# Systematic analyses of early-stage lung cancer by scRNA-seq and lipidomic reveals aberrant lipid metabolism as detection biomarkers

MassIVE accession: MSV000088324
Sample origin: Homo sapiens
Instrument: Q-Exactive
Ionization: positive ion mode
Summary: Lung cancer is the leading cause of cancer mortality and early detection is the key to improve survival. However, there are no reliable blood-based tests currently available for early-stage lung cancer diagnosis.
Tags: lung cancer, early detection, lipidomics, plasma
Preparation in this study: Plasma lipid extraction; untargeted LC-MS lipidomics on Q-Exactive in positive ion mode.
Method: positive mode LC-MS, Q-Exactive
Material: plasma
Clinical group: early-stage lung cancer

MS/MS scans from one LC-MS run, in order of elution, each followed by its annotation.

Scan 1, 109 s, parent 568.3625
LOW (0-5%): 185.0766. MID (5-25%): 86.0972 [C5H12N+],59.0613,518.3256,125.0001 [C2H6O4P+],536.3337,550.3510 [C27H53NO8P+ (H2O lost)],60.0816 [C3H10N+]. HIGH (25-60%): 104.1076 [C5H14NO+]. TOP (60-100%): 184.0738.
Call: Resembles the [M]+ spectrum of LPC 18:1 (m/z 522.3554); the precursor differs by +CH2O2. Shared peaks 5, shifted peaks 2. Ion formula C27H55NO9P+. The scaffold is a hypothesis.

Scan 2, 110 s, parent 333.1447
MID (5-25%): 227.1181 [C14H15N2O+],226.0735 [C10H12NO5+],256.1183,284.1118,229.0981 [C13H13N2O2+]. HIGH (25-60%): 59.0613 [C2H7N2+]. TOP (60-100%): 255.1131 [C15H15N2O2+ (C2H6O3 lost)],301.1186 [C16H17N2O4+ (CH4O lost)],241.0973 [C14H13N2O2+ (C3H8O3 lost)],283.1083 [C16H15N2O3+ (CH6O2 lost)].
Call: Likely formula C17H20N2O5 ([M+H]+, ion C17H21N2O5+). (p = 0.94)

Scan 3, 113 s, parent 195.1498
LOW (0-5%): 135.0443,137.0965 [C9H13O+ (C2H6N2 lost)],121.1016,91.0548,85.0849. MID (5-25%): 167.1545 [C10H19N2+ (CO lost)],135.0807 [C9H11O+ (C2H8N2 lost)]. HIGH (25-60%): 107.0861 [C8H11+ (C3H8N2O lost)]. TOP (60-100%): 195.1495 [C11H19N2O+ (precursor)],84.0815 [C5H10N+].
Call: The ion is C11H19N2O+. (p = 0.99)

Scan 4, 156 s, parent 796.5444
MID (5-25%): 87.0448 [C4H7O2+],233.1907 [C16H25O+],277.2161 [C18H29O2+],121.0651 [C8H9O+],147.0806 [C10H11O+],779.5107. HIGH (25-60%): 796.5418 [C40H78NO14+ (precursor)],57.0708 [C4H9+],133.0865 [C6H13O3+]. TOP (60-100%): 89.0604 [C4H9O2+].
Call: Likely formula C40H74O14 ([M+NH4]+, ion C40H78NO14+). (p = 0.96).
Structure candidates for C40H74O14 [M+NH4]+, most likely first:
48% Triton X-100.13, CC(C)(C)CC(C)(C)c1ccc(OCCOCCOCCOCCOCCOCCOCCOCCOCCOCCOCCOCCOCCO)cc1
15% CCCCCCCCc1ccc(OCCOCCOCCOCCOCCOCCOCCOCCOCCOCCOCCOCCOCCO)cc1
37% none of these

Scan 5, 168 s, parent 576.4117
MID (5-25%): 165.0914 [C10H13O2+],147.0806 [C10H11O+]. HIGH (25-60%): 559.3851 [C30H55O9+ (NH3 lost)],133.0863 [C6H13O3+],57.0708 [C4H9+],277.2166 [C18H29O2+],121.0653 [C8H9O+],233.1904 [C16H25O+]. TOP (60-100%): 89.0604 [C4H9O2+],576.4112 [C30H58NO9+ (precursor)].
Call: The ion is C30H58NO9+. (p = 1.00)

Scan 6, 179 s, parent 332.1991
LOW (0-5%): 91.9287,91.9338,204.0504. MID (5-25%): 57.0707 [C4H9+],260.1131. HIGH (25-60%): 315.1722 [C16H28O4P+ (NH3 lost)]. TOP (60-100%): 203.0469 [C8H12O4P+],259.1095 [C12H20O4P+ (C4H11N lost)].
Call: Likely formula C16H27O4P ([M+NH4]+, ion C16H31NO4P+). (p = 0.98).
Structure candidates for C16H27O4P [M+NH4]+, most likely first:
6% COP(=O)(OC)Oc1ccc(C(C)(C)C)cc1C(C)(C)C (in silico)
5% COP(=O)(OC)Oc1cc(C(C)(C)C)cc(C(C)(C)C)c1 (in silico)
3% COP(=O)(OC)c1cc(C(C)(C)C)c(O)c(C(C)(C)C)c1 (in silico)
86% none of these

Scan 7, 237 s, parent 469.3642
LOW (0-5%): 91.9276,147.0652. MID (5-25%): 71.0864 [C5H11+],57.0708 [C4H9+],85.1018 [C6H13+],283.1755,133.0862,91.9338. HIGH (25-60%): 89.0605. TOP (60-100%): 59.0613 [C2H7N2+].
Call: The ion is C26H49N2O5+. Another ion of the same compound would help confirm this. (p = 0.92)

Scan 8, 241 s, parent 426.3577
LOW (0-5%): 71.0862 [C5H11+],91.9298,144.1024. MID (5-25%): 88.1127 [C5H14N+],60.0817 [C3H10N+],89.1157. HIGH (25-60%): 426.3591 [C25H48NO4+ (precursor)],59.0613. TOP (60-100%): 85.0291 [C4H5O2+].
Call: Fragments are those of a acylcarnitine. Mass fits CAR 18:1, C25H47NO4, as [M+H]+. Double-bond position and branching are not determined.

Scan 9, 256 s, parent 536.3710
MID (5-25%): 88.1128 [C5H14N+],139.0157 [C3H8O4P+],91.9338,91.9280,102.1283 [C6H16N+]. HIGH (25-60%): 536.3729 [C27H55NO7P+ (precursor)],59.0613,86.0971 [C5H12N+],104.1075 [C5H14NO+]. TOP (60-100%): 198.0894 [C6H17NO4P+].
Call: The ion is C27H55NO7P+. (p = 1.00).
Structure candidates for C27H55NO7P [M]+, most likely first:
30% CCCCCCCCC=CCCCCCCCC(=O)OCC(O)COP(=O)(OC)OCC[N+](C)(C)C
6% CCCCCCCCC=CCCCCCCCC(=O)OC(CO)COP(=O)(OC)OCC[N+](C)(C)C (in silico)
64% none of these

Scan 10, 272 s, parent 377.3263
MID (5-25%): 151.0967 [C6H15O4+],94.9983 [CH3O5+],89.1192. HIGH (25-60%): 91.9314,133.0867,59.0612. TOP (60-100%): 89.0605,195.1228 [C8H19O5+].
Call: Likely formula C21H44O5 ([M+H]+, ion C21H45O5+). Class: Organooxygen compounds. (p = 0.94).
Structure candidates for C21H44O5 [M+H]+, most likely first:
46% 2-[2-[2-(2-tridecoxyethoxy)ethoxy]ethoxy]ethanol, CCCCCCCCCCCCCOCCOCCOCCOCCO
54% none of these

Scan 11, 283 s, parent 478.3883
LOW (0-5%): 89.1160,91.9320. MID (5-25%): 102.1283 [C6H16N+],59.0613. TOP (60-100%): 88.1128 [C5H14N+].
Call: The ion is C29H52NO4+. (p = 0.97)

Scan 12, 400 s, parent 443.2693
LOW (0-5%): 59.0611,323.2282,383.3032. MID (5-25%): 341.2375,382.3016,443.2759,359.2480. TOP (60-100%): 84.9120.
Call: No confident match or formula.

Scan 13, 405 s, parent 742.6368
MID (5-25%): 341.3060 [C21H41O3+],71.0864 [C5H11+],100.0446,442.3426,383.3045. HIGH (25-60%): 157.0669,707.6010 [C47H79O4+ (H2O + NH3 lost)],382.3013. TOP (60-100%): 441.3392 [C29H45O3+],101.0411.
Call: DG 18:0_26:6, C47H80O5, [M+NH4]+; diacylglycerol by its class-specific fragments.

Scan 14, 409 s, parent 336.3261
HIGH (25-60%): 83.0863 [C6H11+],97.1017 [C7H13+],109.1017 [C8H13+],59.0613,67.0551 [C5H7+]. TOP (60-100%): 319.3004 [C22H39O+ (NH3 lost)],336.3270 [C22H42NO+ (precursor)],95.0862 [C7H11+],81.0706 [C6H9+],69.0707 [C5H9+].
Call: The ion is C22H42NO+. (p = 0.99)

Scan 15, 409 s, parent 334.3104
MID (5-25%): 317.2852 [C22H37O+ (NH3 lost)],109.1016 [C8H13+],67.0549 [C5H7+],123.1173 [C9H15+],93.0705 [C7H9+],121.1015 [C9H13+]. HIGH (25-60%): 95.0861 [C7H11+],81.0706 [C6H9+],91.9322. TOP (60-100%): 334.3115 [C22H40NO+ (precursor)].
Call: The ion is C22H40NO+. (p = 1.00)

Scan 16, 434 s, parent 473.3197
MID (5-25%): 413.2657,362.1972,57.0707 [C4H9+]. HIGH (25-60%): 249.0677 [C13H14O3P+],305.1309 [C17H22O3P+],417.2556 [C25H38O3P+ (C4H8 lost)],473.3174 [C29H46O3P+ (precursor)],59.0613,88.1127. TOP (60-100%): 361.1933 [C21H30O3P+].
Call: Likely formula C29H45O3P ([M+H]+, ion C29H46O3P+). (p = 0.91).
Structure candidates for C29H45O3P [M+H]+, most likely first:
25% CC(C)(C)c1ccc(OP(C)(=O)Oc2ccc(C(C)(C)C)cc2C(C)(C)C)c(C(C)(C)C)c1
14% bis(2,4-ditert-butylphenyl) methyl phosphite, COP(Oc1ccc(C(C)(C)C)cc1C(C)(C)C)Oc1ccc(C(C)(C)C)cc1C(C)(C)C
11% Cc1cc(C(C)(C)C)c(OP(O)Oc2ccc(C(C)(C)C)cc2C(C)(C)C)c(C(C)(C)C)c1
50% none of these

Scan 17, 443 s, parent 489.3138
MID (5-25%): 91.9296,57.0706 [C4H9+],378.1913,322.1276. HIGH (25-60%): 433.2515 [C25H38O4P+ (C4H8 lost)],88.1127,489.3142 [C29H46O4P+ (precursor)]. TOP (60-100%): 377.1884 [C21H30O4P+],265.0624 [C13H14O4P+],321.1260 [C17H22O4P+].
Call: Likely formula C29H45O4P ([M+H]+, ion C29H46O4P+). (p = 0.94).
Structure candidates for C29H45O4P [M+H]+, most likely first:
30% bis(2,4-ditert-butylphenyl) methyl phosphate, COP(=O)(Oc1ccc(C(C)(C)C)cc1C(C)(C)C)Oc1ccc(C(C)(C)C)cc1C(C)(C)C
8% Cc1cc(C(C)(C)C)c(OP(=O)(O)Oc2ccc(C(C)(C)C)cc2C(C)(C)C)c(C(C)(C)C)c1 (in silico)
62% none of these

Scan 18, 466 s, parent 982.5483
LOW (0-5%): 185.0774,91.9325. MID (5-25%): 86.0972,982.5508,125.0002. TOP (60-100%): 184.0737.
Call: No confident match or formula.

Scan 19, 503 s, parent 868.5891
LOW (0-5%): 868.6021. MID (5-25%): 86.0972 [C5H12N+],125.0002 [C2H6O4P+],91.9325,810.5527 [C48H77NO7P+ (C3H6O lost)]. TOP (60-100%): 184.0736.
Call: Precursor ion composition C51H83NO8P+; no structure assigned.

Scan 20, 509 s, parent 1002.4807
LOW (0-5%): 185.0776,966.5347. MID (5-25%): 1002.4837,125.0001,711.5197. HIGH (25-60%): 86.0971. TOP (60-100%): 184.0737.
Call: No annotation.

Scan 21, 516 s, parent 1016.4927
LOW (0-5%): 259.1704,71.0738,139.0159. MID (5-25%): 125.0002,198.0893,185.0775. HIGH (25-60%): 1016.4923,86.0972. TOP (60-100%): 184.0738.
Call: Not annotated.

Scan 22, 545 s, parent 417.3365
MID (5-25%): 193.0863 [C11H13O3+],71.0862 [C5H11+],137.0599 [C8H9O2+],57.0706 [C4H9+],179.0702 [C10H11O3+],85.1018 [C6H13+],69.0704 [C5H9+],83.0860 [C6H11+]. HIGH (25-60%): 417.3372 [C27H45O3+ (precursor)]. TOP (60-100%): 153.0551 [C8H9O3+].
Call: The ion is C27H45O3+. (p = 1.00)

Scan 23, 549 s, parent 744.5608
MID (5-25%): 60.0452 [C2H6NO+],244.2267 [C14H30NO2+],81.0704 [C6H9+]. HIGH (25-60%): 306.3162 [C21H40N+],324.3260 [C21H42NO+],88.1125 [C5H14N+],73.0291 [C3H5O2+],569.5355. TOP (60-100%): 550.5193 [C35H68NO3+],568.5309 [C35H70NO4+].
Call: The ion is C41H78NO10+. (p = 0.91).
Structure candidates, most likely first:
30% CCCCCCCCCCCCC(O)C(=O)NC(COC1OC(C(=O)O)C(O)C(O)C1O)C(O)CCCCCCCCCC1CC1CCCCCC as [M+H]+
7% CCCCCCCCCCCCCCCCCC(O)C(O)C(COC1OC(C(=O)O)C(O)C(O)C1O)NC(=O)C(O)CCCCCCCCCCCC as [M+H-H2O]+ (in silico)
3% CCCCCCCCCCCCC(O)C(=O)NC(COC1OC(C(=O)O)C(O)C(O)C1O)C(O)CCCCCCCCCC1(CCCCCC)CC1 as [M+H]+
60% none of these

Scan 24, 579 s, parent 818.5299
MID (5-25%): 818.5349 [C46H77NO9P+ (precursor)],124.9999 [C2H6O4P+],185.0775. HIGH (25-60%): 86.0971 [C5H12N+]. TOP (60-100%): 184.0737.
Call: Lipid PC 38:8;O (C46H76NO9P, [M+H]+); chains and positions are not fixed. (p = 0.94)

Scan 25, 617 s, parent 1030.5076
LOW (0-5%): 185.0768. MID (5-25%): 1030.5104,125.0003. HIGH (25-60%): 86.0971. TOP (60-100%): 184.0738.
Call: No annotation.

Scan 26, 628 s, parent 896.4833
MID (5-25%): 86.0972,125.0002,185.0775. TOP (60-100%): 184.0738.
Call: No annotation.

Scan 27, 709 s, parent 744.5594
LOW (0-5%): 306.3158 [C21H40N+],59.0612. MID (5-25%): 86.0972 [C5H12N+],550.5192 [C35H68NO3+],568.5316 [C35H70NO4+],125.0005 [C2H6O4P+],91.9342,91.9279,60.0452 [C2H6NO+]. TOP (60-100%): 184.0738.
Call: Likely formula C41H78NO8P ([M+H]+, ion C41H79NO8P+). (p = 0.94)

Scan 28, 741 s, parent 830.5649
LOW (0-5%): 91.9310,71.0739. MID (5-25%): 830.5726 [C46H82NNaO8P+ (precursor)],125.0002,185.0772,647.4999,771.4966 [C43H73NaO8P+ (C3H9N lost)]. HIGH (25-60%): 86.0972 [C5H12N+],146.9820 [C2H5NaO4P+]. TOP (60-100%): 184.0738.
Call: The ion is C46H82NNaO8P+. (p = 0.92)

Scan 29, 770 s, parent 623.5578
HIGH (25-60%): 81.0707 [C6H9+],69.0706 [C5H9+],97.1017 [C7H13+]. TOP (60-100%): 605.5493 [C39H73O4+ (H2O lost)],95.0861 [C7H11+],71.0863 [C5H11+],341.3051 [C21H41O3+],623.5576 [C39H75O5+ (precursor)],57.0707 [C4H9+],339.2904 [C21H39O3+].
Call: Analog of DG 36:0; mass difference -2.0157, -H2. 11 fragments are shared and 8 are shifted. Ion C39H75O5+, neutral C39H74O5. The scaffold is a hypothesis.

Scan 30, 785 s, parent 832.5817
MID (5-25%): 773.5073 [C43H75NaO8P+ (C3H9N lost)],95.0863 [C7H11+],650.5184,71.0738,125.0001. HIGH (25-60%): 649.5167. TOP (60-100%): 146.9821 [C2H5NaO4P+],832.5847 [C46H84NNaO8P+ (precursor)],184.0737,86.0972 [C5H12N+].
Call: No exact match. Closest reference: PC 36:4 ([M+Na]+ 804.5514), shifted by +28.0313 (+C2H4). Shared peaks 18, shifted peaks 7. That gives C46H84NO8P ([M+Na]+). The scaffold is a hypothesis.
